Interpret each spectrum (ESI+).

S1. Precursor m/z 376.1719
84.0446:523 [C4H6NO+]  86.0966:541 [C5H12N+]  102.0551:999 [C4H8NO2+]  130.0501:406 [C5H8NO3+]  132.1022:312 [C6H14NO2+]  155.0706:318 [C8H11O3+]  182.0453:330 [C8H8NO4+ (loss of C7H18N2O4)]  199.0602:358 [C9H11O5+ (loss of C6H15N3O3)]  217.0824:667 [C8H13N2O5+ (loss of C7H13NO3)]  245.0778:323 [C9H13N2O6+ (loss of C6H13NO2)]
Result: Ion C15H26N3O8+, likely [M+H]+ of C15H25N3O8; structure open. tR 60 s.
Ranked candidates for C15H25N3O8 [M+H]+: Asp-Glu-Ile, CCC(C)C(NC(=O)C(CCC(=O)O)NC(=O)C(N)CC(=O)O)C(=O)O (0.09) | Asp-Glu-Leu, CC(C)CC(NC(=O)C(CCC(=O)O)NC(=O)C(N)CC(=O)O)C(=O)O (0.08) | none of these (0.83)

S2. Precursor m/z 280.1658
84.0810:218 [C5H10N+ (loss of C9H12N2O3)]  109.0763:162 [C6H9N2+ (loss of C8H13NO3)]  120.0809:193 [C8H10N+ (loss of C6H12N2O3)]  128.1072:156 [C7H14NO+ (loss of C7H8N2O2)]  149.0237:240 [C8H5O3+ (loss of C6H17N3)]  165.0549:209 [C9H9O3+ (loss of C5H13N3)]  166.0724:161  175.1231:174 [C11H15N2+ (loss of C3H7NO3)]  183.0654:201  280.1663:999 [precursor]
Result: Tentative composition C14H22N3O3+. tR 64 s.

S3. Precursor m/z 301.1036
57.0341:87 [C3H5O+]  125.0348:278 [C5H5N2O2+ (loss of C7H12O5)]  148.0395:72 [C8H6NO2+ (loss of C4H11NO5)]  151.0505:170 [C7H7N2O2+ (loss of C5H10O5)]  167.0453:77 [C7H7N2O3+ (loss of C5H10O4)]  179.0454:999 [C8H7N2O3+ (loss of C4H10O4)]  180.0488:86  191.0453:379 [C9H7N2O3+ (loss of C3H10O4)]  209.0560:355 [C9H9N2O4+ (loss of C3H8O3)]  283.0930:74 [C12H15N2O6+ (loss of H2O)]
Result: Ion C12H17N2O7+, likely [M+H]+ of C12H16N2O7; structure open. tR 69 s.

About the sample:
Sample origin: Mus musculus
Acquired on: Q Exactive
Sample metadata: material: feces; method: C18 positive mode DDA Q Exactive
Study: Maternal Infant Mouse Antibiotics
